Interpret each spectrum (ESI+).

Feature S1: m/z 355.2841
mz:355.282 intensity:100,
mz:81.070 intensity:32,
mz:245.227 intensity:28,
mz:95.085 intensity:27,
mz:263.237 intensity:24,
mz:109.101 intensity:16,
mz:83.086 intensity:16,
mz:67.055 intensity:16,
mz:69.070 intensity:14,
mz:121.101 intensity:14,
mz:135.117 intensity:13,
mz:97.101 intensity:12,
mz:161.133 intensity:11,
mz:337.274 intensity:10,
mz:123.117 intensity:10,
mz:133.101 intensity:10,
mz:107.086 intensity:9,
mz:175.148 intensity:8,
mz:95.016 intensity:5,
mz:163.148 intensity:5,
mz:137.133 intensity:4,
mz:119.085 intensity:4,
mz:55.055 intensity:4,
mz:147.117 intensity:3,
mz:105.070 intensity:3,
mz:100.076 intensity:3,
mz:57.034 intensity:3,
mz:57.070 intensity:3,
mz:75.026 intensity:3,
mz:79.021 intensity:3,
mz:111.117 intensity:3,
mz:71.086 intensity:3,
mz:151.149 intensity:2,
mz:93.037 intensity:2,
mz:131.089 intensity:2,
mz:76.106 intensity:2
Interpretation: Tentative: MG 18:2 (C21H38O4, [M+H]+). Compound class: monoacylglycerol. RT = 7.4 min.
Assigned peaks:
- 355.282: precursor
- 337.274: C21H37O3+ loss of H2O
- 263.237: C18H31O+ loss of C3H8O3
- 245.227: C18H29+
- 175.148: C13H19+
- 163.148: C12H19+
- 161.133: C12H17+
- 151.149: C11H19+
- 147.117: C11H15+
- 137.133: C10H17+
- 135.117: C10H15+
- 133.101: C10H13+
- 123.117: C9H15+
- 121.101: C9H13+
- 119.085: C9H11+
- 111.117: C8H15+
- 109.101: C8H13+
- 107.086: C8H11+
- 105.070: C8H9+
- 97.101: C7H13+
- 95.085: C7H11+
- 83.086: C6H11+
- 81.070: C6H9+

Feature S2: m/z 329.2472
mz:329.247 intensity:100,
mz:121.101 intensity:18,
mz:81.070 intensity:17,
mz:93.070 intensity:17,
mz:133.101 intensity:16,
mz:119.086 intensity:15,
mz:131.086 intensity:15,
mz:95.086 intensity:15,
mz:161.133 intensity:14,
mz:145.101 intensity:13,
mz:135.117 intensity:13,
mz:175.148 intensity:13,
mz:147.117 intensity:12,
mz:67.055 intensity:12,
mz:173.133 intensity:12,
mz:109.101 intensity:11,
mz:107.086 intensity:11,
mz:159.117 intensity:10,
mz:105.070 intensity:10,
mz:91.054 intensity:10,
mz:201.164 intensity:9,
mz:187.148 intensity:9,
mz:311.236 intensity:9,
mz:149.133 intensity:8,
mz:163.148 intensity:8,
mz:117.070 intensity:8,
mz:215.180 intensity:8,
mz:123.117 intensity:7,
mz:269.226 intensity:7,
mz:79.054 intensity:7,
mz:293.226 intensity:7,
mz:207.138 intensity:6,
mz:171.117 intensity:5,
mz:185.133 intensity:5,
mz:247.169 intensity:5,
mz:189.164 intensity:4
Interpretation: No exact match. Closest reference: FA 20:4;O ([M+H-H2O]+ 303.2319), shifted by +26.0157 (+C2H2). Ion formula C22H33O2+. Probably C2H2 more (two carbons and a double bond); the site is not known. Treat the relationship as a lead only. RT = 7.7 min.
Assigned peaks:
- 329.247: precursor
- 311.236: C22H31O+ loss of H2O
- 293.226: C22H29+ loss of 2 H2O
- 247.169: C16H23O2+ loss of C6H10
- 215.180: C16H23+
- 207.138: C13H19O2+
- 201.164: C15H21+
- 189.164: C14H21+
- 187.148: C14H19+
- 185.133: C14H17+
- 175.148: C13H19+
- 173.133: C13H17+
- 171.117: C13H15+
- 163.148: C12H19+
- 161.133: C12H17+
- 159.117: C12H15+
- 149.133: C11H17+
- 147.117: C11H15+
- 145.101: C11H13+
- 135.117: C10H15+
- 133.101: C10H13+
- 131.086: C10H11+
- 123.117: C9H15+
- 121.101: C9H13+
- 119.086: C9H11+
- 117.070: C9H9+
- 109.101: C8H13+
- 107.086: C8H11+
- 105.070: C8H9+
- 95.086: C7H11+
- 93.070: C7H9+
- 91.054: C7H7+
- 81.070: C6H9+
- 79.054: C6H7+
- 67.055: C5H7+

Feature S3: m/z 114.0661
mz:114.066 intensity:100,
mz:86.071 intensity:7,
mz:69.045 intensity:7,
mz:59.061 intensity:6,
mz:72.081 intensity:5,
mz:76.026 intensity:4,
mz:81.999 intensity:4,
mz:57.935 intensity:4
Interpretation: C4H8N3O+; most likely C4H7N3O as [M+H]+. No structure assigned. Estimated probability 0.96. RT = 10.8 min.
Possible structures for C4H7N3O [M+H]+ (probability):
- N-(4,5-dihydro-1H-imidazol-5-yl)formamide, O=CNC1CN=CN1 (0.09)
- 5-methyl-2,5-dihydro-1H-1,2,4-triazin-6-one, CC1N=CNNC1=O (0.05)
- Creatinine, CN1CC(=O)NC1=N (0.05)
- none of these (0.81)
Assigned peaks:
- 114.066: precursor
- 86.071: C3H8N3+ loss of CO
- 69.045: C3H5N2+ loss of CH3NO
- 59.061: C2H7N2+ loss of C2HNO

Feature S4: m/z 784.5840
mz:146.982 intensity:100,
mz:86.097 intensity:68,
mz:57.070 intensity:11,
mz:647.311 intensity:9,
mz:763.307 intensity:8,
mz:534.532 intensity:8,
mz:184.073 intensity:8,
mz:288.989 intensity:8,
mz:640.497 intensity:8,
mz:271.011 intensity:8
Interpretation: C42H84NNaO8P+; most likely C42H84NO8P as [M+Na]+. No structure assigned. Class: Glycerophospholipids. Estimated probability 0.91. RT = 7.2 min.
Assigned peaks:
- 146.982: C2H5NaO4P+
- 86.097: C5H12N+
- 57.070: C4H9+

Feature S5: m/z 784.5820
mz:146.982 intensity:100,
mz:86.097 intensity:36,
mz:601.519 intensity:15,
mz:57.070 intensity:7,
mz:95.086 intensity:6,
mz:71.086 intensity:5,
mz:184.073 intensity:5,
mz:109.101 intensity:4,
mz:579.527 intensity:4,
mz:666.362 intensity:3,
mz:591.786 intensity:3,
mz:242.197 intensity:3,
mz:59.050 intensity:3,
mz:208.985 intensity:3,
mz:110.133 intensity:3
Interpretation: C42H84NNaO8P+; most likely C42H84NO8P as [M+Na]+. No structure assigned. Class: Glycerophospholipids. Estimated probability 0.94. RT = 7.7 min.
Assigned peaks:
- 146.982: C2H5NaO4P+
- 109.101: C8H13+
- 95.086: C7H11+
- 86.097: C5H12N+
- 71.086: C5H11+
- 57.070: C4H9+

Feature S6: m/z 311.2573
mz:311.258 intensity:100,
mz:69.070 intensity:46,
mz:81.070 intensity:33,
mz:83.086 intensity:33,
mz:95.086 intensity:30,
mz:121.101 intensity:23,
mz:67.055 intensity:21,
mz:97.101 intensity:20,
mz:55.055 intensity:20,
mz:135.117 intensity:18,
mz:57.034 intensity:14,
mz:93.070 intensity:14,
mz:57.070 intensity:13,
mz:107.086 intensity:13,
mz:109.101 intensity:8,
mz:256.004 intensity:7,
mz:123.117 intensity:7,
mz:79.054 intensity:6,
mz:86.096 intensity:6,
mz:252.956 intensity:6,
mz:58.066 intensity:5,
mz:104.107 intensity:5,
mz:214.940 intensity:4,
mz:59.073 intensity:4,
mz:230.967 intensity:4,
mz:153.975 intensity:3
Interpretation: [M+H-H2O]+ of MG 16:1, C19H36O4; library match, given at the level the spectrum supports. Double-bond position and branching are not determined. RT = 6.3 min.
Assigned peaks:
- 311.258: precursor
- 135.117: C10H15+
- 123.117: C9H15+
- 121.101: C9H13+
- 109.101: C8H13+
- 107.086: C8H11+
- 97.101: C7H13+
- 95.086: C7H11+
- 93.070: C7H9+
- 83.086: C6H11+
- 81.070: C6H9+
- 79.054: C6H7+
- 69.070: C5H9+
- 67.055: C5H7+
- 57.070: C4H9+
- 57.034: C3H5O+
- 55.055: C4H7+

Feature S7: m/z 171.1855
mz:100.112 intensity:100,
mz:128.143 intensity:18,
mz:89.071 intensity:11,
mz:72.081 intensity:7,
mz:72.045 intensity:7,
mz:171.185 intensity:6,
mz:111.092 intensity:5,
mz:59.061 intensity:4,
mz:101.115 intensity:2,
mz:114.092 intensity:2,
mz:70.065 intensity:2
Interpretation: Composition C10H23N2+; not identified further. Estimated probability 0.98. RT = 11.8 min.
Assigned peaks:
- 171.185: precursor
- 128.143: C8H18N+ loss of C2H5N
- 100.112: C6H14N+ loss of C4H9N
- 72.081: C4H10N+ loss of C6H13N

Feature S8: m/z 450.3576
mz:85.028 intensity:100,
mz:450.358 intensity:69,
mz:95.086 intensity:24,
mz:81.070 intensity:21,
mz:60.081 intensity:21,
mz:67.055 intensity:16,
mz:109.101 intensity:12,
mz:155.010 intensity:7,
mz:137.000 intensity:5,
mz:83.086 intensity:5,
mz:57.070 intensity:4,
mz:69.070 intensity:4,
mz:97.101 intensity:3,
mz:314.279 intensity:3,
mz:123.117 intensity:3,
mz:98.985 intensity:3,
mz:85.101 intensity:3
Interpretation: Composition C27H48NO4+; not identified further. Class: Fatty Acyls. Estimated probability 1.00. RT = 6.6 min.
Assigned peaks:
- 450.358: precursor
- 109.101: C8H13+
- 95.086: C7H11+
- 85.028: C4H5O2+
- 83.086: C6H11+
- 81.070: C6H9+
- 67.055: C5H7+
- 60.081: C3H10N+

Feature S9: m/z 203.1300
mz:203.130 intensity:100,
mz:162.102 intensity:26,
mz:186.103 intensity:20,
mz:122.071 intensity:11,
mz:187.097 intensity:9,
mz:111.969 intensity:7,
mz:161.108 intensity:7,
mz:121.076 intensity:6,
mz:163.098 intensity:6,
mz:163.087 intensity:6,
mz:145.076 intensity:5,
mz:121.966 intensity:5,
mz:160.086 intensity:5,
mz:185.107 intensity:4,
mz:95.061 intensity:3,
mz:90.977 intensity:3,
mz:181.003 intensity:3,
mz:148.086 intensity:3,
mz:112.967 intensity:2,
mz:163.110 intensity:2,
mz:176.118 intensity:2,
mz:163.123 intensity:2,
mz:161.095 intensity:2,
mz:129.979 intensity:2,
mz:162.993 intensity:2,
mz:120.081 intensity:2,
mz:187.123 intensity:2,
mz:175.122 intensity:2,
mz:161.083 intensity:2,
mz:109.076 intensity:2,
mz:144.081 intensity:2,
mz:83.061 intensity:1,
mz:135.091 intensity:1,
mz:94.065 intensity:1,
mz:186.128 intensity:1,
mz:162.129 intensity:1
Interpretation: Composition C11H15N4+; not identified further. Estimated probability 0.90. RT = 11.8 min.
Assigned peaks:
- 203.130: precursor
- 187.097: C10H11N4+ loss of CH4
- 186.103: C11H12N3+ loss of NH3
- 176.118: C10H14N3+ loss of HCN
- 163.123: C10H15N2+ loss of CN2
- 163.098: C8H11N4+ loss of C3H4
- 162.102: C9H12N3+ loss of C2H3N
- 161.108: C10H13N2+ loss of CH2N2
- 161.083: C8H9N4+ loss of C3H6
- 160.086: C9H10N3+ loss of C2H5N
- 148.086: C8H10N3+ loss of C3H5N
- 145.076: C9H9N2+ loss of C2H6N2
- 144.081: C10H10N+ loss of CH5N3
- 135.091: C8H11N2+ loss of C3H4N2
- 122.071: C6H8N3+ loss of C5H7N
- 121.076: C7H9N2+ loss of C4H6N2
- 120.081: C8H10N+ loss of C3H5N3
- 109.076: C6H9N2+ loss of C5H6N2
- 95.061: C5H7N2+
- 94.065: C6H8N+
- 83.061: C4H7N2+

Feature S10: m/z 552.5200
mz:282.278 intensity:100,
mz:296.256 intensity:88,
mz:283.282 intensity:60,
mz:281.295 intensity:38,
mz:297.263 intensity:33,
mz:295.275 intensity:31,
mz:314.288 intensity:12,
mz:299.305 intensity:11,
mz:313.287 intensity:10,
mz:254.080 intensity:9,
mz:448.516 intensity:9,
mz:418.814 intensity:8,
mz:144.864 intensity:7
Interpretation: Not annotated. RT = 9.2 min

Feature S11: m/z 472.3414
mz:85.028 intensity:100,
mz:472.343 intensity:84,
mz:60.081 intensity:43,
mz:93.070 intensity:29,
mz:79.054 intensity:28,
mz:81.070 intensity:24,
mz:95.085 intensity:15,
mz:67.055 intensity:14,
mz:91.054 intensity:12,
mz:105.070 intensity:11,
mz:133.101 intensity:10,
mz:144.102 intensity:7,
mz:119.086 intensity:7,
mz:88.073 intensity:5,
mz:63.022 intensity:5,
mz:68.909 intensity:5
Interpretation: Composition C29H46NO4+; not identified further. Class: Fatty Acyls. Estimated probability 1.00. RT = 6.4 min.
Assigned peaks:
- 472.343: precursor
- 144.102: C7H14NO2+
- 133.101: C10H13+
- 119.086: C9H11+
- 105.070: C8H9+
- 95.085: C7H11+
- 93.070: C7H9+
- 91.054: C7H7+
- 85.028: C4H5O2+
- 81.070: C6H9+
- 79.054: C6H7+
- 67.055: C5H7+
- 63.022: C5H3+
- 60.081: C3H10N+

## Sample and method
Sample origin: Mus musculus
Instrument: Q Exactive
Preparation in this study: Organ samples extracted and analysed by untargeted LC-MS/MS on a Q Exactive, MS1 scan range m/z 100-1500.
Sample: material: lung; sex: female
Project: ABX 3D Mouse Plates 22-28
Keywords: 3DMouse
